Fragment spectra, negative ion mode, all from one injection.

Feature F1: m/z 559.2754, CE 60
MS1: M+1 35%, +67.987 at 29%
59.0138 27 C2H3O2-
68.9958 40
71.0138 17 C3H3O2-
78.9591 13
89.0036 6
89.0246 19 C3H5O3-
101.0245 8 C4H5O3-
110.9759 15
112.9857 27
161.0463 11 C6H9O5-
183.1026 100 C10H15O3-
309.7604 8
354.2384 9
427.8369 8
ID: Composition C27H43O12-; not identified further. Estimated probability 0.92. Eluted at 453 s.

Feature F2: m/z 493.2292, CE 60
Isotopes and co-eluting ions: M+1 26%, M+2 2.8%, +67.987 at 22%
59.0139 28 C2H3O2-
71.0139 23 C3H3O2-
73.0295 9 C3H5O2-
83.0139 6 C4H3O2-
85.0296 14 C4H5O2-
101.0244 22 C4H5O3-
113.0244 10 C5H5O3-
131.0350 20 C5H7O4-
161.0456 25 C6H9O5-
165.0557 18 C9H9O3-
315.1816 100 C16H27O6- (loss of C6H10O6)
447.2228 6 C21H35O10- (loss of CH2O2)
ID: Composition C22H37O12-; not identified further. Class: Prenol lipids. Estimated probability 1.00. Eluted at 437 s.

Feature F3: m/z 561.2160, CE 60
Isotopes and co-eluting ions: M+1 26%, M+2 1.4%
68.9958 100 CH2NaO2-
112.9857 55 C2H2NaO4-
ID: Composition C23H38NaO14-; not identified further. Another ion of the same compound would help confirm this. Estimated probability 0.98. Eluted at 437 s.

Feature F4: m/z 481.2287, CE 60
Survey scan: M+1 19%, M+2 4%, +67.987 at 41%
59.0139 58 C2H3O2-
68.9958 5
71.0138 12 C3H3O2-
73.0295 6 C3H5O2-
81.0348 5 C5H5O-
89.0245 5 C3H5O3-
101.0245 9 C4H5O3-
108.0217 100 C6H4O2-•
109.0295 40 C6H5O2-
113.0242 5 C5H5O3-
123.0455 12 C7H7O2-
152.0115 45 C7H4O4-•
153.0197 14 C7H5O4-
153.0556 5 C8H9O3-
161.0463 7 C6H9O5-
167.0355 4 C8H7O4-
249.0986 5 C10H17O7-
267.1087 16 C10H19O8-
315.0703 7
ID: Composition C21H37O12-; not identified further. Estimated probability 0.98. Eluted at 432 s.

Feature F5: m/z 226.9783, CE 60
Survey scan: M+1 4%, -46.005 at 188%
68.9958 100 CF3- (loss of C3HF3O4)
78.9591 36
102.9887 8
112.9857 35 C2F3O2- (loss of C2HF3O2)
130.9839 8
136.9320 17
164.9270 6
180.9227 5
ID: Composition C4HF6O4-; not identified further. Class: Carboxylic acids and derivatives. Estimated probability 0.98. Eluted at 433 s.

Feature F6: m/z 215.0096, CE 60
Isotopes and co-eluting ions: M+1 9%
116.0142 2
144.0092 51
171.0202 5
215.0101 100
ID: C10H3N2O4-; most likely C10H4N2O4 as [M-H]-. No structure assigned. Estimated probability 0.99. Eluted at 449 s.
Structure candidates for C10H4N2O4 [M-H]-, most likely first: pyrrolo[3,4-f]isoindole-1,3,5,7-tetrone, O=c1[nH]c(=O)c2cc3c(=O)[nH]c(=O)c3cc12, p=0.49; pyrrolo[3,4-e]isoindole-1,3,6,8-tetrone, O=c1[nH]c(=O)c2c1ccc1c(=O)[nH]c(=O)c12, p=0.11; 3,5-diiminofuro[3,4-f][2]benzofuran-1,7-dione, N=c1oc(=O)c2cc3c(=O)oc(=N)c3cc12, p=0.04; none of these, p=0.36

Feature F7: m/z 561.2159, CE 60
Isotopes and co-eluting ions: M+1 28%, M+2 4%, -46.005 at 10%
68.9958 100 CH2NaO2-
112.9857 54 C2H2NaO4-
ID: Composition C23H38NaO14-; not identified further. Another ion of the same compound would help confirm this. Estimated probability 0.98. Eluted at 456 s.

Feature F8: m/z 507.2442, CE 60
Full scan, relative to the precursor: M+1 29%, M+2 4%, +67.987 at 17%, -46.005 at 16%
57.0346 11 C3H5O-
59.0139 55 C2H3O2-
71.0139 50 C3H3O2-
73.0295 26 C3H5O2-
83.0140 18 C4H3O2-
85.0296 27 C4H5O2-
89.0247 14 C3H5O3-
95.0142 5 C5H3O2-
99.0092 7 C4H3O3-
101.0245 42 C4H5O3-
103.1199 4
113.0250 17 C5H5O3-
131.0364 5
161.0456 46 C6H9O5-
315.1815 100 C16H27O6- (loss of C7H12O6)
461.2399 69 C22H37O10- (loss of CH2O2)
465.8480 5
ID: Composition C23H39O12-; not identified further. Class: Prenol lipids. Estimated probability 0.99. Eluted at 458 s.

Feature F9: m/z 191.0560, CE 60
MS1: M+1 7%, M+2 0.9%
57.0346 2 C3H5O- (loss of C4H6O5)
59.0139 10 C2H3O2- acetate or sugar cross-ring ion
67.0189 2 C4H3O- (loss of C3H8O5)
71.0139 5 C3H3O2- (loss of C4H8O4)
73.0296 3 C3H5O2- (loss of C4H6O4)
81.0347 3 C5H5O- (loss of C2H6O5)
83.0504 3 C5H7O- (loss of C2H4O5)
85.0296 50 C4H5O2- (loss of C3H6O4)
87.0088 11 C3H3O3- (loss of C4H8O3)
93.0346 18 C6H5O- (loss of CH6O5)
102.9491 3
109.0295 5 C6H5O2- (loss of CH6O4)
111.0449 4 C6H7O2- (loss of CH4O4)
127.0401 7 C6H7O3- (loss of CH2O2 + H2O)
191.0563 100 precursor
ID: [M-H]- of Quinic acid (C7H12O6); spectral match. O=C(O)C1(O)CC(O)C(O)C(O)C1. Belongs to Organic oxygen compounds > Organooxygen compounds. Eluted at 458 s.

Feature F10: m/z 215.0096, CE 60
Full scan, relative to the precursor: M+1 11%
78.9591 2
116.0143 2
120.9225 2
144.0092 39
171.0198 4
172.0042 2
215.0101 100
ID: C10H3N2O4-; most likely C10H4N2O4 as [M-H]-. No structure assigned. Estimated probability 0.99. Eluted at 430 s.
Structure candidates for C10H4N2O4 [M-H]-, most likely first: pyrrolo[3,4-f]isoindole-1,3,5,7-tetrone, O=c1[nH]c(=O)c2cc3c(=O)[nH]c(=O)c3cc12, p=0.49; pyrrolo[3,4-e]isoindole-1,3,6,8-tetrone, O=c1[nH]c(=O)c2c1ccc1c(=O)[nH]c(=O)c12, p=0.11; 3,5-diiminofuro[3,4-f][2]benzofuran-1,7-dione, N=c1oc(=O)c2cc3c(=O)oc(=N)c3cc12, p=0.04; none of these, p=0.36

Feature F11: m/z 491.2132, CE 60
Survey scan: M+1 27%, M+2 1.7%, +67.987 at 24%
59.0139 75 C2H3O2-
68.9958 94
71.0139 62 C3H3O2-
73.0295 24 C3H5O2-
85.0296 26 C4H5O2-
89.0245 36 C3H5O3-
99.0088 10 C4H3O3-
101.0245 40 C4H5O3-
112.9857 44
113.0244 20 C5H5O3-
119.0351 15 C4H7O4-
119.0502 23 C8H7O-
121.1022 11 C9H13-
131.0349 13 C5H7O4-
135.0660 10 C5H11O4-
149.0454 10 C5H9O5-
161.0455 23 C6H9O5-
163.0400 9 C9H7O3-
165.0922 100 C10H13O2-
297.1187 21 C11H21O9- (loss of C11H14O3)
313.1646 18
445.2081 31 C21H33O10- (loss of CH2O2)
ID: Composition C22H35O12-; not identified further. Estimated probability 1.00. Eluted at 434 s.

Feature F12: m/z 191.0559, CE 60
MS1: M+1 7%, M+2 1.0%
57.0344 2 C3H5O- (loss of C4H6O5)
59.0139 8 C2H3O2- acetate or sugar cross-ring ion
67.0188 2 C4H3O- (loss of C3H8O5)
69.0345 2 C4H5O- (loss of C3H6O5)
71.0139 3 C3H3O2- (loss of C4H8O4)
73.0293 2 C3H5O2- (loss of C4H6O4)
81.0347 4 C5H5O- (loss of C2H6O5)
85.0296 44 C4H5O2- (loss of C3H6O4)
87.0088 10 C3H3O3- (loss of C4H8O3)
93.0346 17 C6H5O- (loss of CH6O5)
99.0450 2 C5H7O2- (loss of C2H4O4)
102.9486 2
109.0294 4 C6H5O2- (loss of CH6O4)
111.0453 2 C6H7O2- (loss of CH4O4)
127.0402 7 C6H7O3- (loss of CH2O2 + H2O)
191.0563 100 precursor
ID: Neutral formula C7H12O6 ([M-H]-); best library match Quinic acid, SMILES O=C(O)C1(O)CC(O)C(O)C(O)C1. (Organooxygen compounds). Eluted at 441 s.

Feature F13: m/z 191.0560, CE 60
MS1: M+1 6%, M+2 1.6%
59.0139 9 C2H3O2- acetate or sugar cross-ring ion
67.0189 3 C4H3O- (loss of C3H8O5)
69.0345 3 C4H5O- (loss of C3H6O5)
71.0139 5 C3H3O2- (loss of C4H8O4)
73.0296 3 C3H5O2- (loss of C4H6O4)
81.0348 4 C5H5O- (loss of C2H6O5)
83.0502 2 C5H7O- (loss of C2H4O5)
85.0296 52 C4H5O2- (loss of C3H6O4)
87.0088 11 C3H3O3- (loss of C4H8O3)
93.0346 20 C6H5O- (loss of CH6O5)
102.9487 3
109.0294 4 C6H5O2- (loss of CH6O4)
111.0453 3 C6H7O2- (loss of CH4O4)
127.0401 7 C6H7O3- (loss of CH2O2 + H2O)
173.0457 3 C7H9O5- (loss of H2O)
191.0563 100 precursor
ID: Neutral formula C7H12O6 ([M-H]-); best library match Quinic acid, SMILES O=C(O)C1(O)CC(O)C(O)C(O)C1. Belongs to Organooxygen compounds. Eluted at 432 s.

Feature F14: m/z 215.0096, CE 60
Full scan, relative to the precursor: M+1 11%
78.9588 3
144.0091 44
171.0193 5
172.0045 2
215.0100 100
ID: C10H3N2O4-; most likely C10H4N2O4 as [M-H]-. No structure assigned. Estimated probability 0.99. Eluted at 440 s.
Structure candidates for C10H4N2O4 [M-H]-, most likely first: pyrrolo[3,4-f]isoindole-1,3,5,7-tetrone, O=c1[nH]c(=O)c2cc3c(=O)[nH]c(=O)c3cc12, p=0.49; pyrrolo[3,4-e]isoindole-1,3,6,8-tetrone, O=c1[nH]c(=O)c2c1ccc1c(=O)[nH]c(=O)c12, p=0.11; 3,5-diiminofuro[3,4-f][2]benzofuran-1,7-dione, N=c1oc(=O)c2cc3c(=O)oc(=N)c3cc12, p=0.04; none of these, p=0.36

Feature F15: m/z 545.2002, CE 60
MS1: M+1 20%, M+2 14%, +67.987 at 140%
78.9591 100 CClO2-
96.9697 61 CH2ClO3-
ID: Composition C22H38ClO13-; not identified further. Another ion of the same compound would help confirm this. Estimated probability 0.97. Eluted at 459 s.

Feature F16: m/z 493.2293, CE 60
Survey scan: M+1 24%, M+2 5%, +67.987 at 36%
59.0139 32 C2H3O2-
71.0139 42 C3H3O2-
73.0295 19 C3H5O2-
83.0139 8 C4H3O2-
85.0295 19 C4H5O2-
89.0245 7 C3H5O3-
99.0089 5 C4H3O3-
101.0244 30 C4H5O3-
113.0245 12 C5H5O3-
161.0457 18 C6H9O5-
315.1815 50 C16H27O6- (loss of C6H10O6)
447.2239 100 C21H35O10- (loss of CH2O2)
ID: Composition C22H37O12-; not identified further. Class: Prenol lipids. Estimated probability 1.00. Eluted at 447 s.

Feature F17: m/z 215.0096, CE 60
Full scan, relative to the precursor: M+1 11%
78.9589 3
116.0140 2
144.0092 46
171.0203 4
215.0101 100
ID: C10H3N2O4-; most likely C10H4N2O4 as [M-H]-. No structure assigned. Estimated probability 0.99. Eluted at 458 s.
Structure candidates for C10H4N2O4 [M-H]-, most likely first: pyrrolo[3,4-f]isoindole-1,3,5,7-tetrone, O=c1[nH]c(=O)c2cc3c(=O)[nH]c(=O)c3cc12, p=0.49; pyrrolo[3,4-e]isoindole-1,3,6,8-tetrone, O=c1[nH]c(=O)c2c1ccc1c(=O)[nH]c(=O)c12, p=0.11; 3,5-diiminofuro[3,4-f][2]benzofuran-1,7-dione, N=c1oc(=O)c2cc3c(=O)oc(=N)c3cc12, p=0.04; none of these, p=0.36

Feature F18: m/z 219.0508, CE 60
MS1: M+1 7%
54.9289 15
67.0189 23 C4H3O- (loss of C4H8O6)
78.9590 16
92.1199 14
93.0347 100 C6H5O- (loss of C2H6O6)
99.9258 23
173.0457 28 C7H9O5- (loss of CH2O2)
204.1973 19
ID: Composition C8H11O7-; not identified further. Class: Organooxygen compounds. Estimated probability 0.99. Eluted at 437 s.

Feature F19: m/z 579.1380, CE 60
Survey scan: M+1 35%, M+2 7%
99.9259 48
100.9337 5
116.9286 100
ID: No confident match or formula. Eluted at 444 s.

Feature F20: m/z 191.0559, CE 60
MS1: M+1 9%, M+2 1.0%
59.0139 9 C2H3O2- acetate or sugar cross-ring ion
67.0188 3 C4H3O- (loss of C3H8O5)
69.0345 2 C4H5O- (loss of C3H6O5)
71.0139 5 C3H3O2- (loss of C4H8O4)
73.0295 3 C3H5O2- (loss of C4H6O4)
81.0345 4 C5H5O- (loss of C2H6O5)
83.0502 2 C5H7O- (loss of C2H4O5)
85.0295 54 C4H5O2- (loss of C3H6O4)
87.0088 11 C3H3O3- (loss of C4H8O3)
93.0346 19 C6H5O- (loss of CH6O5)
109.0294 5 C6H5O2- (loss of CH6O4)
111.0452 4 C6H7O2- (loss of CH4O4)
127.0401 7 C6H7O3- (loss of CH2O2 + H2O)
173.0452 3 C7H9O5- (loss of H2O)
191.0563 100 precursor
ID: [M-H]- of Quinic acid (C7H12O6); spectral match. C1(O)C(O)CC(O)(C(=O)O)CC1O. Class: Organic oxygen compounds > Organooxygen compounds. Eluted at 450 s.

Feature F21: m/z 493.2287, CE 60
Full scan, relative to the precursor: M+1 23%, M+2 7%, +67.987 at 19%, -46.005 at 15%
59.0139 86 C2H3O2-
68.9957 6
71.0139 68 C3H3O2-
73.0294 29 C3H5O2-
83.0139 14 C4H3O2-
85.0296 31 C4H5O2-
87.0088 6 C3H3O3-
89.0245 27 C3H5O3-
95.0138 6 C5H3O2-
99.0087 6 C4H3O3-
100.9337 18
101.0246 51 C4H5O3-
113.0245 24 C5H5O3-
119.0349 6 C4H7O4-
119.0501 5 C8H7O-
130.9443 5
131.0352 14 C5H7O4-
149.0456 8 C5H9O5-
161.0458 30 C6H9O5-
165.0557 8 C9H9O3-
315.1817 100 C16H27O6- (loss of C6H10O6)
447.2237 91 C21H35O10- (loss of CH2O2)
ID: Composition C22H37O12-; not identified further. Class: Prenol lipids. Estimated probability 1.00. Eluted at 455 s.

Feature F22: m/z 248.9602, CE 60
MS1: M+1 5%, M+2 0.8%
58.9915 5
60.9872 23
68.9958 100 CF3- (loss of C3F3NaO4)
112.9857 59 C2F3O2- (loss of C2F3NaO2)
154.9739 32 C2F4NaO2- (loss of C2F2O2)
ID: Composition C4F6NaO4-; not identified further. Another ion of the same compound would help confirm this. Estimated probability 0.96. Eluted at 433 s.

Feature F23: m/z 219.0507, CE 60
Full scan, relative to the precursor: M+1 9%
67.0189 28 C4H3O- (loss of C4H8O6)
93.0344 100 C6H5O- (loss of C2H6O6)
126.9533 15
135.0636 16
173.0461 41 C7H9O5- (loss of CH2O2)
189.0720 19
209.1254 15
219.0517 16 precursor
ID: Composition C8H11O7-; not identified further. Estimated probability 1.00. Eluted at 446 s.

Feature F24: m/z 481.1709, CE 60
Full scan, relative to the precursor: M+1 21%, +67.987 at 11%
59.0138 7 C2H3O2-
71.0138 7 C3H3O2-
108.0217 100 C6H4O2-•
109.0295 57 C6H5O2-
123.0453 6 C7H7O2-
152.0116 45 C7H4O4-•
153.0192 22 C7H5O4-
155.1080 10 C9H15O2-
315.0732 10 C13H15O9- (loss of C10H14O2)
481.1707 23 precursor
ID: C23H29O11-; most likely C23H30O11 as [M-H]-. No structure assigned. Class: Saccharolipids. Estimated probability 0.98. Eluted at 434 s.
Structure candidates for C23H30O11 [M-H]-, most likely first: CC(C)(O)C1CC=C(C(=O)OCC2OC(Oc3ccc(O)c(C(=O)O)c3)C(O)C(O)C2O)CC1 (in silico), p=0.15; none of these, p=0.85

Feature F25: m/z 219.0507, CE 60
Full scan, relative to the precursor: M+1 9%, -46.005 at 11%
67.0190 40 C4H3O- (loss of C4H8O6)
87.0085 14 C3H3O3- (loss of C5H8O4)
93.0347 100 C6H5O- (loss of C2H6O6)
99.0092 16 C4H3O3- (loss of C4H8O4)
99.9257 19
103.9604 16
153.1436 16
173.0461 33 C7H9O5- (loss of CH2O2)
ID: Composition C8H11O7-; not identified further. Class: Organooxygen compounds. Estimated probability 0.99. Eluted at 456 s.

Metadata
Organism or sample type: Quercus ilex
Acquired on: Thermo Q Exactive Orbitrap
Treatment: control (watered, not inoculated)
Material: leaf
Method: negative mode
Time: day 12
Sample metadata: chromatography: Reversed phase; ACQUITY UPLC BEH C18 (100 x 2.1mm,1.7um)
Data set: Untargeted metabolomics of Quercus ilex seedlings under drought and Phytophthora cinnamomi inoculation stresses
